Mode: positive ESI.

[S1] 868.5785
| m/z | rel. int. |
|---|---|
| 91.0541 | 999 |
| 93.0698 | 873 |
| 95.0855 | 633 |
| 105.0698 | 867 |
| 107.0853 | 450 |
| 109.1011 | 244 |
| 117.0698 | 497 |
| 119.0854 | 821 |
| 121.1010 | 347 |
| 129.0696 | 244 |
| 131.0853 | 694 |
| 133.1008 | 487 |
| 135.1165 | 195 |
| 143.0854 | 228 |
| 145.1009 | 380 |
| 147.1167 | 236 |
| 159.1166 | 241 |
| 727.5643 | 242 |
Ion formula C51H83NO8P+; adduct and structure open. RT = 55.1 min.
Peak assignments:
91.0541 C7H7+
93.0698 C7H9+
95.0855 C7H11+
105.0698 C8H9+
107.0853 C8H11+
109.1011 C8H13+
117.0698 C9H9+
119.0854 C9H11+
121.1010 C9H13+
129.0696 C10H9+
131.0853 C10H11+
133.1008 C10H13+
135.1165 C10H15+
143.0854 C11H11+
145.1009 C11H13+
147.1167 C11H15+
159.1166 C12H15+
727.5643 C49H75O4+ loss of C2H8NO4P

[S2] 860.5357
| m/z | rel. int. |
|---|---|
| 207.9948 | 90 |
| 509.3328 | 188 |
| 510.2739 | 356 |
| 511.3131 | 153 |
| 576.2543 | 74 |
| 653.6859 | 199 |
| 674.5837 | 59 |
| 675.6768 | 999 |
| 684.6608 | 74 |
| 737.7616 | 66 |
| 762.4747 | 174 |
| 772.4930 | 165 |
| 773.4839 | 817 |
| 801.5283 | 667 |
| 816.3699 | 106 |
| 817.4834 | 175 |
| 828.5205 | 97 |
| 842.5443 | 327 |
Unknown. RT = 37.6 min

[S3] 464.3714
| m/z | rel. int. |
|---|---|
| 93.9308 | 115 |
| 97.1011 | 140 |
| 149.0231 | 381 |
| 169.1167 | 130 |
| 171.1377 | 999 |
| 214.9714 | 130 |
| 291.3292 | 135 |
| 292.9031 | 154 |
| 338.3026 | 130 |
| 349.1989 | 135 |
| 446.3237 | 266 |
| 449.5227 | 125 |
Ion formula C28H50NO4+; adduct and structure open. Likely class: Benzene and substituted derivatives. RT = 39.3 min.
Structure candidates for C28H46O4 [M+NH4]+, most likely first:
Didecyl phthalate, CCCCCCCCCCOC(=O)c1ccccc1C(=O)OCCCCCCCCCC, p=0.13
not listed, p=0.87
Peak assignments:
97.1011 C7H13+
149.0231 C8H5O3+
171.1377 C10H19O2+

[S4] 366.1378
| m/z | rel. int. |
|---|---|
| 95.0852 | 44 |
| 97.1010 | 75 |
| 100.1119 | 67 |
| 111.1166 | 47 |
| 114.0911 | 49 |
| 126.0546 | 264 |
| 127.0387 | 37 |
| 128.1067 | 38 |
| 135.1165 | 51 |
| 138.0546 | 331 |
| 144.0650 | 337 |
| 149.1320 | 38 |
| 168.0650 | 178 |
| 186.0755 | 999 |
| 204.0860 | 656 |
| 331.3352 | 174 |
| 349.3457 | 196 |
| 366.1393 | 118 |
Ion formula C14H24NO10+; adduct and structure open. RT = 45.9 min.
Peak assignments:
95.0852 C7H11+
97.1010 C7H13+
100.1119 C6H14N+
111.1166 C8H15+
114.0911 C6H12NO+
126.0546 C6H8NO2+
135.1165 C10H15+
138.0546 C7H8NO2+
144.0650 C6H10NO3+
168.0650 C8H10NO3+ loss of C6H14O7
186.0755 C8H12NO4+ loss of C6H12O6
204.0860 C8H14NO5+ loss of C6H10O5
366.1393 C14H24NO10+ precursor

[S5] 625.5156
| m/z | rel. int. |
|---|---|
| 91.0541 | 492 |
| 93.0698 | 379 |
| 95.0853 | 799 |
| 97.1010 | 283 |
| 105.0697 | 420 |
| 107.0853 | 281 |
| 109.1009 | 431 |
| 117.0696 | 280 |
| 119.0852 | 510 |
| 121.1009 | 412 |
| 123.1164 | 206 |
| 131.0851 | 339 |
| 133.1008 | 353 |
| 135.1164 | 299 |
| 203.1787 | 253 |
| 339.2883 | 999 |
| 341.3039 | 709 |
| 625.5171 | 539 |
Ion formula C41H69O4+; adduct and structure open. RT = 47.1 min.
Peak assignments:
91.0541 C7H7+
93.0698 C7H9+
95.0853 C7H11+
97.1010 C7H13+
105.0697 C8H9+
107.0853 C8H11+
109.1009 C8H13+
117.0696 C9H9+
119.0852 C9H11+
121.1009 C9H13+
123.1164 C9H15+
131.0851 C10H11+
133.1008 C10H13+
135.1164 C10H15+
203.1787 C15H23+
339.2883 C21H39O3+
341.3039 C21H41O3+
625.5171 C41H69O4+ precursor

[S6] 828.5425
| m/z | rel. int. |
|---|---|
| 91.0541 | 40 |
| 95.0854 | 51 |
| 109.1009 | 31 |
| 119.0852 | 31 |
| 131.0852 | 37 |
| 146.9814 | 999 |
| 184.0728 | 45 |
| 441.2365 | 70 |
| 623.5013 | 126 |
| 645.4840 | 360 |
[M+Na]+ of PC 38:6, C46H80NO8P. RT = 50.5 min.
Peak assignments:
91.0541 C7H7+
95.0854 C7H11+
146.9814 C2H5NaO4P+
441.2365 C21H39NaO6P+

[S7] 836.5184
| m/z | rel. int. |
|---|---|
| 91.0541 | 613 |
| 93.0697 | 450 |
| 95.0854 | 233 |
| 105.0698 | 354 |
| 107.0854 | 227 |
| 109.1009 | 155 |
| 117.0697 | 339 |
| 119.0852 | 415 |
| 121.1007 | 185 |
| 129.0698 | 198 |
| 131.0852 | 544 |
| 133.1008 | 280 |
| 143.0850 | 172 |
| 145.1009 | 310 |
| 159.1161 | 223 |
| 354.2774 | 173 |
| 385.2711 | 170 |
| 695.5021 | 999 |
Ion formula C49H75NO8P+; adduct and structure open. Likely class: Glycerophospholipids. RT = 48.0 min.
Peak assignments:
91.0541 C7H7+
93.0697 C7H9+
95.0854 C7H11+
105.0698 C8H9+
107.0854 C8H11+
109.1009 C8H13+
117.0697 C9H9+
119.0852 C9H11+
121.1007 C9H13+
129.0698 C10H9+
131.0852 C10H11+
133.1008 C10H13+
143.0850 C11H11+
145.1009 C11H13+
159.1161 C12H15+
695.5021 C47H67O4+ loss of C2H8NO4P

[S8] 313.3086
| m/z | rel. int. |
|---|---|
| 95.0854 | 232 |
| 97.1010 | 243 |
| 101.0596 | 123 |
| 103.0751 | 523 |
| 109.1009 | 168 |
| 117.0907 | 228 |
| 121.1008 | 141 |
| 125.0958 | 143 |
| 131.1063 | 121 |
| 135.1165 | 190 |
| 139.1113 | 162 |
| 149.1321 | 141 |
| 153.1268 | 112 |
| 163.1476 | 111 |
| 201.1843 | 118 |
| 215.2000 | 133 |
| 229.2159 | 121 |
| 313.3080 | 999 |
Ion formula C20H41O2+; adduct and structure open. RT = 48.5 min.
Peak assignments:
95.0854 C7H11+
97.1010 C7H13+
101.0596 C5H9O2+
103.0751 C5H11O2+
109.1009 C8H13+
117.0907 C6H13O2+ loss of C14H28
121.1008 C9H13+ loss of C11H28O2
125.0958 C8H13O+ loss of C12H28O
131.1063 C7H15O2+ loss of C13H26
135.1165 C10H15+ loss of C10H26O2
139.1113 C9H15O+ loss of C11H26O
149.1321 C11H17+ loss of C9H24O2
153.1268 C10H17O+ loss of C10H24O
163.1476 C12H19+ loss of C8H22O2
201.1843 C12H25O2+ loss of C8H16
215.2000 C13H27O2+ loss of C7H14
229.2159 C14H29O2+ loss of C6H12
313.3080 C20H41O2+ precursor

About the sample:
Sample origin: Mus musculus
Instrument: LTQ Orbitrap Velos
Method: LC-MS/MS lipidomics, positive mode, C18 150 mm
Time: 2 days
Material: brain cortex
Strain: C57BL/6J
Extract: MPLEx chloroform/methanol, lipid phase
Treatment: West Nile virus E218A mutant
Project: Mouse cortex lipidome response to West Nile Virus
Keywords: omics, lipidomics, WNV
